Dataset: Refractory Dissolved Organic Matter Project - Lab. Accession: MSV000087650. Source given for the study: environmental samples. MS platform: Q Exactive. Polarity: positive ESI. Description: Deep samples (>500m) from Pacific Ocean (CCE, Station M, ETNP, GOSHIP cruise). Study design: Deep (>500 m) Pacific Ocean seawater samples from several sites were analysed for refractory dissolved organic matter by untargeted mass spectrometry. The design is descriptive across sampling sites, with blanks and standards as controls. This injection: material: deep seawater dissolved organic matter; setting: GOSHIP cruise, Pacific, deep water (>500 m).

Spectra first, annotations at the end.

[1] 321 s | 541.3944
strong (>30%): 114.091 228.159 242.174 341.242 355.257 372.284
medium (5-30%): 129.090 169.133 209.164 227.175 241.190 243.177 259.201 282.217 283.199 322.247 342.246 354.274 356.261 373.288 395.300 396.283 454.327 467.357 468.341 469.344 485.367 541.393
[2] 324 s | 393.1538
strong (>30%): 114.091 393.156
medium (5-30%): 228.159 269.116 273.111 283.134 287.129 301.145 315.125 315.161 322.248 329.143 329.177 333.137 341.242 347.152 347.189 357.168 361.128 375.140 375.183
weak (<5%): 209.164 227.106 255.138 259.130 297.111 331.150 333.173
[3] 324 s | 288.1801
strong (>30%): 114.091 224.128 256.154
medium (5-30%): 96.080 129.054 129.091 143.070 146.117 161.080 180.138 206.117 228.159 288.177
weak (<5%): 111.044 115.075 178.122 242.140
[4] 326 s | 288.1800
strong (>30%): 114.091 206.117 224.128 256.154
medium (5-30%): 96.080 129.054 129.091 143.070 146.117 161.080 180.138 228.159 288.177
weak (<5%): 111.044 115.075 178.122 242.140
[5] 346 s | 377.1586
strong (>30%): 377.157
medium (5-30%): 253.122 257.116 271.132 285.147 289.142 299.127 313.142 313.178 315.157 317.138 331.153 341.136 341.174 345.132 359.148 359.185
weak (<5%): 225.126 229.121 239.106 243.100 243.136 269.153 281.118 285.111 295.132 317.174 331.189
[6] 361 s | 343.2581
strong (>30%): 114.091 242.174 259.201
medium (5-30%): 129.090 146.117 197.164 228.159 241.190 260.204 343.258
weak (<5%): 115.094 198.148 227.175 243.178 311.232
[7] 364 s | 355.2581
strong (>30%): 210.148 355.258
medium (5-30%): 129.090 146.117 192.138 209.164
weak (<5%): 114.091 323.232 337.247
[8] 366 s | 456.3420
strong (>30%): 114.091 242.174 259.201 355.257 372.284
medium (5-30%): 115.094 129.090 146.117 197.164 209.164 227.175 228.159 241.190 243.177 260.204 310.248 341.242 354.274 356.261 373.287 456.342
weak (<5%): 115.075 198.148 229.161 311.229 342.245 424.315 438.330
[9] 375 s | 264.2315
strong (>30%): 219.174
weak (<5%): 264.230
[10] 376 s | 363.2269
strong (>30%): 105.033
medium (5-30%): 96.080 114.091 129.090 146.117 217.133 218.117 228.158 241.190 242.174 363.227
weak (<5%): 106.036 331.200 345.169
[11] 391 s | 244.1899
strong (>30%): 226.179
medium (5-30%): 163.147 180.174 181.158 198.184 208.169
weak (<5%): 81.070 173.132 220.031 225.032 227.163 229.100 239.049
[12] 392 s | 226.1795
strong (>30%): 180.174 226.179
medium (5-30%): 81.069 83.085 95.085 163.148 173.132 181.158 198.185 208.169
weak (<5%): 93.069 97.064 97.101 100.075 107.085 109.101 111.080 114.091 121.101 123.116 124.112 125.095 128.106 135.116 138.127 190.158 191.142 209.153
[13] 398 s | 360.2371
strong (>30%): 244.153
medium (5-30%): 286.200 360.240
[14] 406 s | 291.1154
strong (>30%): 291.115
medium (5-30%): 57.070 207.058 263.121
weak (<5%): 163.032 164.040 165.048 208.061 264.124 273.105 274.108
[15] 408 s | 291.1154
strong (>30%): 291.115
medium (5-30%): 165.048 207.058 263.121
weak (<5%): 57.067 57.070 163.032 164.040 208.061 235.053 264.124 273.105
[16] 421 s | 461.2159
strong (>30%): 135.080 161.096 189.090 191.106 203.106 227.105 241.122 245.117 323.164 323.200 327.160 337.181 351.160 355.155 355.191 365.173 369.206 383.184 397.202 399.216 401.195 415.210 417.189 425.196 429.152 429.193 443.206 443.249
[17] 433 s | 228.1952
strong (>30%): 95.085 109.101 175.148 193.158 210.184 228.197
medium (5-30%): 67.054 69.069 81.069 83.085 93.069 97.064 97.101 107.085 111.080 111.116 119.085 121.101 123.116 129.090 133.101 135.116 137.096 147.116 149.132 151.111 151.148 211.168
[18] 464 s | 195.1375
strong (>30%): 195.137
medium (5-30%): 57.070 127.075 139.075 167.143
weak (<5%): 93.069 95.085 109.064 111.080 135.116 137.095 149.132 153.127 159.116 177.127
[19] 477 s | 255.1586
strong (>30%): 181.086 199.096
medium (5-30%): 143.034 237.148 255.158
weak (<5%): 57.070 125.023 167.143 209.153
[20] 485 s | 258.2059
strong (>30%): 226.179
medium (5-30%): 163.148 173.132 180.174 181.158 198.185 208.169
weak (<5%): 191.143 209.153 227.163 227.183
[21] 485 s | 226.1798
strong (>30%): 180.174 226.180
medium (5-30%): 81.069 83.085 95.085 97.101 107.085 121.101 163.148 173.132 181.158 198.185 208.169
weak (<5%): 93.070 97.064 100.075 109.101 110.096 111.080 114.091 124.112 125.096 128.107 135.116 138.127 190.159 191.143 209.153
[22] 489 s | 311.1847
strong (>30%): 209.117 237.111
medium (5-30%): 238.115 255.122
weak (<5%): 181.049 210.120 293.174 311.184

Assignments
1 (541.3944): Likely formula C28H52N4O6 ([M+H]+, ion C28H53N4O6+). Likely class: Fatty Acyls.
Peak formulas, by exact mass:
- 114.091 = C6H12NO+
- 129.090 = C7H13O2+
- 169.133 = C9H17N2O+
- 209.164 = C12H21N2O+
- 227.175 = C12H23N2O2+
- 228.159 = C12H22NO3+
- 241.190 = C13H25N2O2+
- 242.174 = C13H24NO3+
- 259.201 = C13H27N2O3+
- 282.217 = C15H28N3O2+
- 322.247 = C18H32N3O2+
- 341.242 = C18H33N2O4+
- 354.274 = C19H36N3O3+ (C9H17NO3 lost)
- 355.257 = C19H35N2O4+ (C9H18N2O2 lost)
- 372.284 = C19H38N3O4+ (C9H15NO2 lost)
- 395.300 = C21H39N4O3+ (C7H14O3 lost)
- 396.283 = C21H38N3O4+ (C7H15NO2 lost)
- 467.357 = C25H47N4O4+ (C3H6O2 lost)
- 468.341 = C25H46N3O5+ (C3H7NO lost)
- 485.367 = C25H49N4O5+ (C3H4O lost)
- 541.393 = C28H53N4O6+ precursor
Possible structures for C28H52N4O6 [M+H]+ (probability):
- 0.10 CCC(=O)NCCCCCC(=O)NCCCCCC(=O)NCCCCCC(=O)NCCCCCC(=O)OC (in silico)
- 0.90 none of these
2 (393.1538): No annotation.
3 (288.1801): Likely formula C14H25NO5 ([M+H]+, ion C14H26NO5+). Likely class: Fatty Acyls.
Peak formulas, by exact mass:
- 96.080 = C6H10N+ (C8H16O5 lost)
- 114.091 = C6H12NO+ (C8H14O4 lost)
- 129.054 = C6H9O3+ (C8H17NO2 lost)
- 129.091 = C7H13O2+ (C7H13NO3 lost)
- 143.070 = C7H11O3+ (C7H15NO2 lost)
- 146.117 = C7H16NO2+ (C7H10O3 lost)
- 161.080 = C7H13O4+ (C7H13NO lost)
- 180.138 = C11H18NO+ (C3H8O4 lost)
- 206.117 = C12H16NO2+ (C2H10O3 lost)
- 224.128 = C12H18NO3+ (C2H8O2 lost)
- 228.159 = C12H22NO3+ (C2H4O2 lost)
- 256.154 = C13H22NO4+ (CH4O lost)
- 288.177 = C14H26NO5+ precursor
Possible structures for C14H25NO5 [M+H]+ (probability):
- 0.10 COC(=O)CCCCCNC(=O)CCCCCC(=O)O (in silico)
- 0.05 COC(=O)CCCCCNC(=O)CCCCC(=O)OC (in silico)
- 0.85 none of these
4 (288.1800): Likely formula C14H25NO5 ([M+H]+, ion C14H26NO5+). Likely class: Fatty Acyls.
Peak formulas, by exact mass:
- 96.080 = C6H10N+ (C8H16O5 lost)
- 114.091 = C6H12NO+ (C8H14O4 lost)
- 129.054 = C6H9O3+ (C8H17NO2 lost)
- 129.091 = C7H13O2+ (C7H13NO3 lost)
- 143.070 = C7H11O3+ (C7H15NO2 lost)
- 146.117 = C7H16NO2+ (C7H10O3 lost)
- 161.080 = C7H13O4+ (C7H13NO lost)
- 180.138 = C11H18NO+ (C3H8O4 lost)
- 206.117 = C12H16NO2+ (C2H10O3 lost)
- 224.128 = C12H18NO3+ (C2H8O2 lost)
- 228.159 = C12H22NO3+ (C2H4O2 lost)
- 256.154 = C13H22NO4+ (CH4O lost)
- 288.177 = C14H26NO5+ precursor
Possible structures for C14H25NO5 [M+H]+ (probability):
- 0.10 COC(=O)CCCCCNC(=O)CCCCCC(=O)O (in silico)
- 0.05 COC(=O)CCCCCNC(=O)CCCCC(=O)OC (in silico)
- 0.85 none of these
5 (377.1586): Ion formula C20H25O7+; adduct and structure open.
Peak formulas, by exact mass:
- 225.126 = C16H17O+ (C4H8O6 lost)
- 229.121 = C15H17O2+ (C5H8O5 lost)
- 239.106 = C16H15O2+ (C4H10O5 lost)
- 243.100 = C15H15O3+ (C5H10O4 lost)
- 243.136 = C16H19O2+ (C4H6O5 lost)
- 257.116 = C16H17O3+ (C4H8O4 lost)
- 269.153 = C18H21O2+ (C2H4O5 lost)
- 271.132 = C17H19O3+ (C3H6O4 lost)
- 285.111 = C17H17O4+ (C3H8O3 lost)
- 285.147 = C18H21O3+ (C2H4O4 lost)
- 289.142 = C17H21O4+ (C3H4O3 lost)
- 295.132 = C19H19O3+ (CH6O4 lost)
- 299.127 = C18H19O4+ (C2H6O3 lost)
- 313.142 = C19H21O4+ (CH2O2 + H2O lost)
- 315.157 = C19H23O4+ (CH2O3 lost)
- 317.138 = C18H21O5+ (C2H4O2 lost)
- 331.153 = C19H23O5+ (CH2O2 lost)
- 341.136 = C20H21O5+ (2 H2O lost)
- 345.132 = C19H21O6+ (CH4O lost)
- 359.148 = C20H23O6+ (H2O lost)
- 377.157 = C20H25O7+ precursor
6 (343.2581): Likely formula C18H34N2O4 ([M+H]+, ion C18H35N2O4+). Likely class: Fatty Acyls.
Peak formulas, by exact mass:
- 114.091 = C6H12NO+
- 129.090 = C7H13O2+
- 146.117 = C7H16NO2+ (C11H19NO2 lost)
- 197.164 = C11H21N2O+ (C7H14O3 lost)
- 228.159 = C12H22NO3+ (C6H13NO lost)
- 241.190 = C13H25N2O2+ (C5H10O2 lost)
- 242.174 = C13H24NO3+ (C5H11NO lost)
- 259.201 = C13H27N2O3+ (C5H8O lost)
- 343.258 = C18H35N2O4+ precursor
7 (355.2581): Ion formula C19H35N2O4+; adduct and structure open.
Peak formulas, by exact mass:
- 129.090 = C7H13O2+
- 146.117 = C7H16NO2+
- 192.138 = C12H18NO+ (C7H17NO3 lost)
- 209.164 = C12H21N2O+ (C7H14O3 lost)
- 210.148 = C12H20NO2+ (C7H15NO2 lost)
- 355.258 = C19H35N2O4+ precursor
8 (456.3420): Likely formula C24H45N3O5 ([M+H]+, ion C24H46N3O5+). Likely class: Fatty Acyls.
Peak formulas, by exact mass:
- 114.091 = C6H12NO+
- 129.090 = C7H13O2+
- 146.117 = C7H16NO2+
- 197.164 = C11H21N2O+
- 198.148 = C11H20NO2+
- 209.164 = C12H21N2O+
- 227.175 = C12H23N2O2+
- 228.159 = C12H22NO3+
- 241.190 = C13H25N2O2+
- 242.174 = C13H24NO3+
- 259.201 = C13H27N2O3+ (C11H19NO2 lost)
- 310.248 = C17H32N3O2+ (C7H14O3 lost)
- 341.242 = C18H33N2O4+ (C6H13NO lost)
- 354.274 = C19H36N3O3+ (C5H10O2 lost)
- 355.257 = C19H35N2O4+ (C5H11NO lost)
- 372.284 = C19H38N3O4+ (C5H8O lost)
- 456.342 = C24H46N3O5+ precursor
9 (264.2315): Ion formula C17H30NO+; adduct and structure open.
Peak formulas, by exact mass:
- 219.174 = C15H23O+ (C2H7N lost)
- 264.230 = C17H30NO+ precursor
10 (363.2269): Likely formula C20H30N2O4 ([M+H]+, ion C20H31N2O4+).
Peak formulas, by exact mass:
- 96.080 = C6H10N+
- 105.033 = C7H5O+
- 114.091 = C6H12NO+
- 129.090 = C7H13O2+
- 146.117 = C7H16NO2+
- 217.133 = C13H17N2O+ (C7H14O3 lost)
- 218.117 = C13H16NO2+ (C7H15NO2 lost)
- 228.158 = C12H22NO3+ (C8H9NO lost)
- 241.190 = C13H25N2O2+ (C7H6O2 lost)
- 242.174 = C13H24NO3+ (C7H7NO lost)
- 363.227 = C20H31N2O4+ precursor
Possible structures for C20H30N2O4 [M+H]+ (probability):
- 0.10 COC(=O)CCCCCNC(=O)CCCCCNC(=O)c1ccccc1 (in silico)
- 0.90 none of these
11 (244.1899): Likely formula C13H25NO3 ([M+H]+, ion C13H26NO3+). Likely class: Fatty Acyls.
Peak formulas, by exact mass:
- 163.147 = C12H19+ (CH7NO3 lost)
- 180.174 = C12H22N+ (CH2O2 + H2O lost)
- 181.158 = C12H21O+ (CH5NO2 lost)
- 198.184 = C12H24NO+ (CH2O2 lost)
- 208.169 = C13H22NO+ (2 H2O lost)
- 226.179 = C13H24NO2+ (H2O lost)
Possible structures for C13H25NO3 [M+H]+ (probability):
- 0.21 13-amino-13-oxotridecanoic acid, NC(=O)CCCCCCCCCCCC(=O)O (in silico)
- 0.79 none of these
12 (226.1795): Ion formula C13H24NO2+; adduct and structure open.
Peak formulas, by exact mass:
- 81.069 = C6H9+ (C7H15NO2 lost)
- 83.085 = C6H11+ (C7H13NO2 lost)
- 95.085 = C7H11+ (C6H13NO2 lost)
- 97.064 = C6H9O+ (C7H15NO lost)
- 97.101 = C7H13+ (C6H11NO2 lost)
- 100.075 = C5H10NO+ (C8H14O lost)
- 107.085 = C8H11+ (C5H13NO2 lost)
- 111.080 = C7H11O+ (C6H13NO lost)
- 114.091 = C6H12NO+ (C7H12O lost)
- 121.101 = C9H13+ (C4H11NO2 lost)
- 124.112 = C8H14N+ (C5H10O2 lost)
- 128.106 = C7H14NO+ (C6H10O lost)
- 138.127 = C9H16N+ (C4H8O2 lost)
- 163.148 = C12H19+ (CH5NO2 lost)
- 173.132 = C13H17+ (2 H2O + NH3 lost)
- 180.174 = C12H22N+ (CH2O2 lost)
- 181.158 = C12H21O+ (CH3NO lost)
- 190.158 = C13H20N+ (2 H2O lost)
- 198.185 = C12H24NO+ (CO lost)
- 208.169 = C13H22NO+ (H2O lost)
- 209.153 = C13H21O2+ (NH3 lost)
- 226.179 = C13H24NO2+ precursor
13 (360.2371): Ion formula C18H34NO6+; adduct and structure open.
Peak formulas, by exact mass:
- 244.153 = C12H22NO4+ (C6H12O2 lost)
- 286.200 = C15H28NO4+ (C3H6O2 lost)
- 360.240 = C18H34NO6+ precursor
14 (291.1154): Likely formula C15H18N2O2S ([M+H]+, ion C15H19N2O2S+).
Peak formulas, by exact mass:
- 57.070 = C4H9+
- 165.048 = C8H9N2S+ (C7H10O2 lost)
- 207.058 = C10H11N2OS+ (C5H8O lost)
- 263.121 = C14H19N2OS+ (CO lost)
- 273.105 = C15H17N2OS+ (H2O lost)
- 291.115 = C15H19N2O2S+ precursor
15 (291.1154): Likely formula C15H18N2O2S ([M+H]+, ion C15H19N2O2S+).
Peak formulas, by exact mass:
- 57.070 = C4H9+
- 165.048 = C8H9N2S+ (C7H10O2 lost)
- 207.058 = C10H11N2OS+ (C5H8O lost)
- 263.121 = C14H19N2OS+ (CO lost)
- 273.105 = C15H17N2OS+ (H2O lost)
- 291.115 = C15H19N2O2S+ precursor
16 (461.2159): Ion formula C25H33O8+; adduct and structure open.
Peak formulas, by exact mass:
- 135.080 = C9H11O+
- 161.096 = C11H13O+
- 189.090 = C12H13O2+
- 191.106 = C12H15O2+
- 203.106 = C13H15O2+
- 227.105 = C15H15O2+
- 241.122 = C16H17O2+
- 323.200 = C22H27O2+ (C3H6O6 lost)
- 365.173 = C23H25O4+ (C2H8O4 lost)
- 383.184 = C23H27O5+ (C2H6O3 lost)
- 399.216 = C24H31O5+ (CH2O3 lost)
- 401.195 = C23H29O6+ (C2H4O2 lost)
- 415.210 = C24H31O6+ (CH2O2 lost)
- 417.189 = C23H29O7+ (C2H4O lost)
- 443.206 = C25H31O7+ (H2O lost)
17 (228.1952): Ion formula C13H26NO2+; adduct and structure open.
Peak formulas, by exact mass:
- 67.054 = C5H7+ (C8H19NO2 lost)
- 69.069 = C5H9+ (C8H17NO2 lost)
- 81.069 = C6H9+ (C7H17NO2 lost)
- 83.085 = C6H11+ (C7H15NO2 lost)
- 93.069 = C7H9+ (C6H17NO2 lost)
- 95.085 = C7H11+ (C6H15NO2 lost)
- 97.064 = C6H9O+ (C7H17NO lost)
- 97.101 = C7H13+ (C6H13NO2 lost)
- 107.085 = C8H11+ (C5H15NO2 lost)
- 109.101 = C8H13+ (C5H13NO2 lost)
- 111.080 = C7H11O+ (C6H15NO lost)
- 111.116 = C8H15+ (C5H11NO2 lost)
- 119.085 = C9H11+ (C4H15NO2 lost)
- 121.101 = C9H13+ (C4H13NO2 lost)
- 123.116 = C9H15+ (C4H11NO2 lost)
- 129.090 = C7H13O2+ (C6H13N lost)
- 133.101 = C10H13+ (C3H13NO2 lost)
- 135.116 = C10H15+ (C3H11NO2 lost)
- 147.116 = C11H15+ (C2H11NO2 lost)
- 149.132 = C11H17+ (C2H9NO2 lost)
- 151.111 = C10H15O+ (C3H11NO lost)
- 151.148 = C11H19+ (C2H7NO2 lost)
- 175.148 = C13H19+ (2 H2O + NH3 lost)
- 193.158 = C13H21O+ (H2O + NH3 lost)
- 210.184 = C13H24NO+ (H2O lost)
- 211.168 = C13H23O2+ (NH3 lost)
- 228.197 = C13H26NO2+ precursor
18 (195.1375): Ion formula C12H19O2+; adduct and structure open.
Peak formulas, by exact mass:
- 57.070 = C4H9+ (C8H10O2 lost)
- 111.080 = C7H11O+ (C5H8O lost)
- 127.075 = C7H11O2+ (C5H8 lost)
- 135.116 = C10H15+ (C2H4O2 lost)
- 139.075 = C8H11O2+ (C4H8 lost)
- 149.132 = C11H17+ (CH2O2 lost)
- 153.127 = C10H17O+ (C2H2O lost)
- 159.116 = C12H15+ (2 H2O lost)
- 167.143 = C11H19O+ (CO lost)
- 177.127 = C12H17O+ (H2O lost)
- 195.137 = C12H19O2+ precursor
19 (255.1586): Likely formula C14H22O4 ([M+H]+, ion C14H23O4+).
Peak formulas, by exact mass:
- 143.034 = C6H7O4+ (C8H16 lost)
- 181.086 = C10H13O3+ (C4H10O lost)
- 199.096 = C10H15O4+ (C4H8 lost)
- 237.148 = C14H21O3+ (H2O lost)
- 255.158 = C14H23O4+ precursor
Possible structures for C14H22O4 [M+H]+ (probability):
- 0.06 dibutyl hex-3-ynedioate, CCCCOC(=O)CC#CCC(=O)OCCCC
- 0.05 dibutyl 2,3-dimethylidenebutanedioate, C=C(C(=C)C(=O)OCCCC)C(=O)OCCCC
- 0.89 none of these
20 (258.2059): Likely formula C14H27NO3 ([M+H]+, ion C14H28NO3+). Likely class: Fatty Acyls.
Peak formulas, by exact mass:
- 163.148 = C12H19+ (C2H9NO3 lost)
- 173.132 = C13H17+ (CH11NO3 lost)
- 180.174 = C12H22N+ (C2H6O3 lost)
- 181.158 = C12H21O+ (C2H7NO2 lost)
- 198.185 = C12H24NO+ (C2H4O2 lost)
- 208.169 = C13H22NO+ (CH6O2 lost)
- 226.179 = C13H24NO2+ (CH4O lost)
Possible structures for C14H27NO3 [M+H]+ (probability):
- 0.09 COC(=O)CCCCCCCCCCCC(N)=O (in silico)
- 0.03 14-amino-14-oxotetradecanoic acid, NC(=O)CCCCCCCCCCCCC(=O)O (in silico)
- 0.88 none of these
21 (226.1798): Ion formula C13H24NO2+; adduct and structure open.
Peak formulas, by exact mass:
- 81.069 = C6H9+ (C7H15NO2 lost)
- 83.085 = C6H11+ (C7H13NO2 lost)
- 93.070 = C7H9+ (C6H15NO2 lost)
- 95.085 = C7H11+ (C6H13NO2 lost)
- 97.064 = C6H9O+ (C7H15NO lost)
- 97.101 = C7H13+ (C6H11NO2 lost)
- 100.075 = C5H10NO+ (C8H14O lost)
- 107.085 = C8H11+ (C5H13NO2 lost)
- 109.101 = C8H13+ (C5H11NO2 lost)
- 111.080 = C7H11O+ (C6H13NO lost)
- 114.091 = C6H12NO+ (C7H12O lost)
- 121.101 = C9H13+ (C4H11NO2 lost)
- 124.112 = C8H14N+ (C5H10O2 lost)
- 125.096 = C8H13O+ (C5H11NO lost)
- 128.107 = C7H14NO+ (C6H10O lost)
- 138.127 = C9H16N+ (C4H8O2 lost)
- 163.148 = C12H19+ (CH5NO2 lost)
- 173.132 = C13H17+ (2 H2O + NH3 lost)
- 180.174 = C12H22N+ (CH2O2 lost)
- 181.158 = C12H21O+ (CH3NO lost)
- 190.159 = C13H20N+ (2 H2O lost)
- 191.143 = C13H19O+ (H2O + NH3 lost)
- 198.185 = C12H24NO+ (CO lost)
- 208.169 = C13H22NO+ (H2O lost)
- 209.153 = C13H21O2+ (NH3 lost)
- 226.180 = C13H24NO2+ precursor
22 (311.1847): Tentative composition C17H27O5+.
Peak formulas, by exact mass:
- 209.117 = C12H17O3+ (C5H10O2 lost)
- 237.111 = C13H17O4+ (C4H10O lost)
- 255.122 = C13H19O5+ (C4H8 lost)
- 311.184 = C17H27O5+ precursor
